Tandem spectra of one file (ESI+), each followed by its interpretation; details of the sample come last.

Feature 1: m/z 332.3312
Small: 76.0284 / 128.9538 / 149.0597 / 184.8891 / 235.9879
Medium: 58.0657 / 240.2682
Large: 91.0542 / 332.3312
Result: Benzyl-dimethyl-tetradecylammonium, CCCCCCCCCCCCCC[N+](C)(C)Cc1ccccc1 or a close isomer (C23H42N, [M]+). Confidence 0.94. Elutes at 18.5 min.
Candidates for C23H42N [M]+, with the chance of each: Benzyl-dimethyl-tetradecylammonium, CCCCCCCCCCCCCC[N+](C)(C)Cc1ccccc1 0.94 | other 0.06
Peak assignments: m/z 332.3312 C23H42N+ precursor | m/z 240.2682 C16H34N+ (loss of C7H8) | m/z 91.0542 C7H7+ | m/z 58.0657 C3H8N+

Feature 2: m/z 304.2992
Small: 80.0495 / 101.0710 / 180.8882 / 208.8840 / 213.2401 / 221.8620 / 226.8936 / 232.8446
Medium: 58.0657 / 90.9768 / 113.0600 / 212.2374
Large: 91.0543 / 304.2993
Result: Benzododecinium, CCCCCCCCCCCC[N+](C)(C)Cc1ccccc1 or a close isomer (C21H38N, [M]+). Confidence 0.98. Elutes at 18.7 min.
Candidates for C21H38N [M]+, with the chance of each: Benzododecinium, CCCCCCCCCCCC[N+](C)(C)Cc1ccccc1 0.98 | other 0.02
Peak assignments: m/z 304.2993 C21H38N+ precursor | m/z 212.2374 C14H30N+ (loss of C7H8) | m/z 91.0543 C7H7+ | m/z 80.0495 C5H6N+ | m/z 58.0657 C3H8N+

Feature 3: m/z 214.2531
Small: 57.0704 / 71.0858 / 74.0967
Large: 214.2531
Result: C14H32N+; most likely C14H31N as [M+H]+. No structure assigned. Class: Organonitrogen compounds. Confidence 0.91. Elutes at 18.7 min.
Candidates for C14H31N [M+H]+, with the chance of each: N-butyl-8-methylnonan-1-amine, CCCCNCCCCCCCC(C)C 0.28 | other 0.72
Peak assignments: m/z 214.2531 C14H32N+ precursor | m/z 74.0967 C4H12N+ | m/z 71.0858 C5H11+ | m/z 57.0704 C4H9+

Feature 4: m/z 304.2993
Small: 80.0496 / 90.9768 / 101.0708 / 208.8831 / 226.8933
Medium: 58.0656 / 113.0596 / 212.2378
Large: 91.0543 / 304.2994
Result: Benzododecinium, CCCCCCCCCCCC[N+](C)(C)Cc1ccccc1 or a close isomer (C21H38N, [M]+). Confidence 0.99. Elutes at 19.0 min.
Candidates for C21H38N [M]+, with the chance of each: Benzododecinium, CCCCCCCCCCCC[N+](C)(C)Cc1ccccc1 0.99 | other 0.01
Peak assignments: m/z 304.2994 C21H38N+ precursor | m/z 212.2378 C14H30N+ (loss of C7H8) | m/z 91.0543 C7H7+ | m/z 80.0496 C5H6N+ | m/z 58.0656 C3H8N+

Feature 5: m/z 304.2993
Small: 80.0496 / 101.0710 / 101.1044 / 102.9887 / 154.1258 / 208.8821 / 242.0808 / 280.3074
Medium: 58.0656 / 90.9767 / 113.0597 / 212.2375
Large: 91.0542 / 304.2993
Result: Benzododecinium, CCCCCCCCCCCC[N+](C)(C)Cc1ccccc1 or a close isomer (C21H38N, [M]+). Confidence 0.99. Elutes at 19.2 min.
Candidates for C21H38N [M]+, with the chance of each: Benzododecinium, CCCCCCCCCCCC[N+](C)(C)Cc1ccccc1 0.99 | other 0.01
Peak assignments: m/z 304.2993 C21H38N+ precursor | m/z 212.2375 C14H30N+ (loss of C7H8) | m/z 91.0542 C7H7+ | m/z 80.0496 C5H6N+ | m/z 58.0656 C3H8N+

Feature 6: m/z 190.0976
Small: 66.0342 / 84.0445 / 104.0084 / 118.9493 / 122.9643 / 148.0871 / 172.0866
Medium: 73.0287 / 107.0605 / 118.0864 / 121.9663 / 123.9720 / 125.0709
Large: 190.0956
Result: The ion is C10H12N3O+. Confidence 0.99. Elutes at 18.6 min.
Candidates for C10H11N3O [M+H]+, with the chance of each: Cc1cc(C)n2c(=O)cc(C)nc2n1 (in silico) 0.12 | other 0.88
Peak assignments: m/z 190.0956 C10H12N3O+ precursor | m/z 172.0866 C10H10N3+ (loss of H2O) | m/z 148.0871 C8H10N3+ (loss of C2H2O) | m/z 125.0709 C6H9N2O+ (loss of C4H3N) | m/z 107.0605 C6H7N2+ (loss of C4H5NO) | m/z 84.0445 C4H6NO+ | m/z 66.0342 C4H4N+

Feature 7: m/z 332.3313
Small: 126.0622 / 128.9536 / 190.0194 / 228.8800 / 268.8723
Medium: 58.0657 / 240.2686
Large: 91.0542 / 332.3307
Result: Benzyl-dimethyl-tetradecylammonium, CCCCCCCCCCCCCC[N+](C)(C)Cc1ccccc1 or a close isomer (C23H42N, [M]+). Confidence 0.94. Elutes at 18.7 min.
Candidates for C23H42N [M]+, with the chance of each: Benzyl-dimethyl-tetradecylammonium, CCCCCCCCCCCCCC[N+](C)(C)Cc1ccccc1 0.94 | other 0.06
Peak assignments: m/z 332.3307 C23H42N+ precursor | m/z 240.2686 C16H34N+ (loss of C7H8) | m/z 91.0542 C7H7+ | m/z 58.0657 C3H8N+

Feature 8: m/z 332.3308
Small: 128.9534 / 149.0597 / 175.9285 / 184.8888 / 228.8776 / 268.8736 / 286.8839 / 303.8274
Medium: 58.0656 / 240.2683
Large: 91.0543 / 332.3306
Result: Benzyl-dimethyl-tetradecylammonium, CCCCCCCCCCCCCC[N+](C)(C)Cc1ccccc1 or a close isomer (C23H42N, [M]+). Confidence 0.93. Elutes at 19.1 min.
Candidates for C23H42N [M]+, with the chance of each: Benzyl-dimethyl-tetradecylammonium, CCCCCCCCCCCCCC[N+](C)(C)Cc1ccccc1 0.93 | other 0.07
Peak assignments: m/z 332.3306 C23H42N+ precursor | m/z 240.2683 C16H34N+ (loss of C7H8) | m/z 91.0543 C7H7+ | m/z 58.0656 C3H8N+

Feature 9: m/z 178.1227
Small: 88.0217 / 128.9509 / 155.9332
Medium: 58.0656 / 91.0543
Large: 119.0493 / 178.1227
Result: The ion is C11H16NO+. Confidence 1.00. Elutes at 18.6 min.
Candidates for C11H16NO [M]+, with the chance of each: (3-formylphenyl)methyl-trimethylazanium, C[N+](C)(C)Cc1cccc(C=O)c1 0.34 | (2-formylphenyl)methyl-trimethylazanium, C[N+](C)(C)Cc1ccccc1C=O 0.27 | trimethyl(phenacyl)azanium, C[N+](C)(C)CC(=O)c1ccccc1 0.16 | (4-formylphenyl)methyl-trimethylazanium, C[N+](C)(C)Cc1ccc(C=O)cc1 0.04 | other 0.19
Peak assignments: m/z 178.1227 C11H16NO+ precursor | m/z 119.0493 C8H7O+ (loss of C3H9N) | m/z 91.0543 C7H7+ (loss of C4H9NO) | m/z 58.0656 C3H8N+

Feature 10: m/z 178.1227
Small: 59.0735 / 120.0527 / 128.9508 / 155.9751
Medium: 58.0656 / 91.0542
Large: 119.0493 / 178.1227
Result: The ion is C11H16NO+. Confidence 1.00. Elutes at 18.7 min.
Candidates for C11H16NO [M]+, with the chance of each: (3-formylphenyl)methyl-trimethylazanium, C[N+](C)(C)Cc1cccc(C=O)c1 0.34 | (2-formylphenyl)methyl-trimethylazanium, C[N+](C)(C)Cc1ccccc1C=O 0.27 | trimethyl(phenacyl)azanium, C[N+](C)(C)CC(=O)c1ccccc1 0.16 | (4-formylphenyl)methyl-trimethylazanium, C[N+](C)(C)Cc1ccc(C=O)cc1 0.04 | other 0.19
Peak assignments: m/z 178.1227 C11H16NO+ precursor | m/z 119.0493 C8H7O+ (loss of C3H9N) | m/z 91.0542 C7H7+ (loss of C4H9NO) | m/z 58.0656 C3H8N+

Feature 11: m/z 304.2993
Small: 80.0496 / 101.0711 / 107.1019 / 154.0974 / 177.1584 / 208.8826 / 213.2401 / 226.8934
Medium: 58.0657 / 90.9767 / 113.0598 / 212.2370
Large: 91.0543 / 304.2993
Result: Benzododecinium, CCCCCCCCCCCC[N+](C)(C)Cc1ccccc1 or a close isomer (C21H38N, [M]+). Confidence 0.99. Elutes at 18.9 min.
Candidates for C21H38N [M]+, with the chance of each: Benzododecinium, CCCCCCCCCCCC[N+](C)(C)Cc1ccccc1 0.99 | other 0.01
Peak assignments: m/z 304.2993 C21H38N+ precursor | m/z 212.2370 C14H30N+ (loss of C7H8) | m/z 91.0543 C7H7+ | m/z 80.0496 C5H6N+ | m/z 58.0657 C3H8N+

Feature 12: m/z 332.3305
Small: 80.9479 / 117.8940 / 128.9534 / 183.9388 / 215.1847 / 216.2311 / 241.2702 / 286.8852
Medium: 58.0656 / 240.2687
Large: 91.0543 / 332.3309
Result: Benzyl-dimethyl-tetradecylammonium, CCCCCCCCCCCCCC[N+](C)(C)Cc1ccccc1 or a close isomer (C23H42N, [M]+). Class: Benzene and substituted derivatives. Confidence 0.95. Elutes at 18.9 min.
Candidates for C23H42N [M]+, with the chance of each: Benzyl-dimethyl-tetradecylammonium, CCCCCCCCCCCCCC[N+](C)(C)Cc1ccccc1 0.95 | other 0.05
Peak assignments: m/z 332.3309 C23H42N+ precursor | m/z 240.2687 C16H34N+ (loss of C7H8) | m/z 91.0543 C7H7+ | m/z 58.0656 C3H8N+

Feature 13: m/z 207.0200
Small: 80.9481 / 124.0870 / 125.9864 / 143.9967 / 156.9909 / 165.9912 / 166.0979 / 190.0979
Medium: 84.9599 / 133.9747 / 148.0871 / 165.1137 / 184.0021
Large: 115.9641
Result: Unknown. Elutes at 18.6 min.

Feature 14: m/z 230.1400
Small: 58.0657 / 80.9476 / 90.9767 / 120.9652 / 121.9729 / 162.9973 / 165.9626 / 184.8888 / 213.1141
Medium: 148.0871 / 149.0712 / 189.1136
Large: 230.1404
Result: The ion is C12H16N5+. Confidence 0.94. Elutes at 18.7 min.
Peak assignments: m/z 230.1404 C12H16N5+ precursor | m/z 213.1141 C12H13N4+ (loss of NH3) | m/z 189.1136 C10H13N4+ (loss of C2H3N) | m/z 148.0871 C8H10N3+ (loss of C4H6N2) | m/z 58.0657 C3H8N+

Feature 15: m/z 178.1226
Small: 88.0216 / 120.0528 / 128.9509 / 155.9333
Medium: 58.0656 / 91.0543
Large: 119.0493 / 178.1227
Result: The ion is C11H16NO+. Confidence 1.00. Elutes at 18.9 min.
Candidates for C11H16NO [M]+, with the chance of each: (3-formylphenyl)methyl-trimethylazanium, C[N+](C)(C)Cc1cccc(C=O)c1 0.34 | (2-formylphenyl)methyl-trimethylazanium, C[N+](C)(C)Cc1ccccc1C=O 0.27 | trimethyl(phenacyl)azanium, C[N+](C)(C)CC(=O)c1ccccc1 0.16 | (4-formylphenyl)methyl-trimethylazanium, C[N+](C)(C)Cc1ccc(C=O)cc1 0.04 | other 0.19
Peak assignments: m/z 178.1227 C11H16NO+ precursor | m/z 119.0493 C8H7O+ (loss of C3H9N) | m/z 91.0543 C7H7+ (loss of C4H9NO) | m/z 58.0656 C3H8N+

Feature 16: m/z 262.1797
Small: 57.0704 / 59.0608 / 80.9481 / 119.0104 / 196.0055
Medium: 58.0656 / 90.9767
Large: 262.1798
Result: The ion is C16H24NO2+. Confidence 0.99. Elutes at 18.9 min.
Peak assignments: m/z 262.1798 C16H24NO2+ precursor | m/z 58.0656 C3H8N+ | m/z 57.0704 C4H9+

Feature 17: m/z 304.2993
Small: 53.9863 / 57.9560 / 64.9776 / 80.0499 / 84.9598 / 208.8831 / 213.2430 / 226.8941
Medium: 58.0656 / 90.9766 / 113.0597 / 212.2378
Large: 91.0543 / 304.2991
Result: Benzododecinium, CCCCCCCCCCCC[N+](C)(C)Cc1ccccc1 or a close isomer (C21H38N, [M]+). Confidence 0.98. Elutes at 18.5 min.
Candidates for C21H38N [M]+, with the chance of each: Benzododecinium, CCCCCCCCCCCC[N+](C)(C)Cc1ccccc1 0.98 | other 0.02
Peak assignments: m/z 304.2991 C21H38N+ precursor | m/z 212.2378 C14H30N+ (loss of C7H8) | m/z 91.0543 C7H7+ | m/z 80.0499 C5H6N+ | m/z 58.0656 C3H8N+

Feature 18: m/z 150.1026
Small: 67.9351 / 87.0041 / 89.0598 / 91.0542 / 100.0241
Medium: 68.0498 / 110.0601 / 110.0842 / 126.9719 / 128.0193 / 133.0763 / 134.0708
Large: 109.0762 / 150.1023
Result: The ion is C8H12N3+. Confidence 1.00. Elutes at 18.8 min.
Peak assignments: m/z 150.1023 C8H12N3+ precursor | m/z 134.0708 C7H8N3+ (loss of CH4) | m/z 133.0763 C8H9N2+ (loss of NH3) | m/z 109.0762 C6H9N2+ (loss of C2H3N) | m/z 91.0542 C7H7+ (loss of CH5N3) | m/z 68.0498 C4H6N+ (loss of C4H6N2)

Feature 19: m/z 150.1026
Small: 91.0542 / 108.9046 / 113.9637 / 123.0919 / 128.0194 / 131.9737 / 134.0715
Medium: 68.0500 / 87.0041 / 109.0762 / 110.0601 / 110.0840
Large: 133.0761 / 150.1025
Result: The ion is C8H12N3+. Confidence 1.00. Elutes at 19.2 min.
Peak assignments: m/z 150.1025 C8H12N3+ precursor | m/z 134.0715 C7H8N3+ (loss of CH4) | m/z 133.0761 C8H9N2+ (loss of NH3) | m/z 123.0919 C7H11N2+ (loss of HCN) | m/z 109.0762 C6H9N2+ (loss of C2H3N) | m/z 91.0542 C7H7+ (loss of CH5N3) | m/z 68.0500 C4H6N+ (loss of C4H6N2)

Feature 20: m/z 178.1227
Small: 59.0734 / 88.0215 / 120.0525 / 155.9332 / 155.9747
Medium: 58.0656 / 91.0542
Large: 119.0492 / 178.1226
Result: The ion is C11H16NO+. Confidence 1.00. Elutes at 19.1 min.
Candidates for C11H16NO [M]+, with the chance of each: (3-formylphenyl)methyl-trimethylazanium, C[N+](C)(C)Cc1cccc(C=O)c1 0.34 | (2-formylphenyl)methyl-trimethylazanium, C[N+](C)(C)Cc1ccccc1C=O 0.27 | trimethyl(phenacyl)azanium, C[N+](C)(C)CC(=O)c1ccccc1 0.16 | (4-formylphenyl)methyl-trimethylazanium, C[N+](C)(C)Cc1ccc(C=O)cc1 0.04 | other 0.19
Peak assignments: m/z 178.1226 C11H16NO+ precursor | m/z 119.0492 C8H7O+ (loss of C3H9N) | m/z 91.0542 C7H7+ (loss of C4H9NO) | m/z 58.0656 C3H8N+

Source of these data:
Instrument: Q-Exactive plus
Run type: blank
Dataset: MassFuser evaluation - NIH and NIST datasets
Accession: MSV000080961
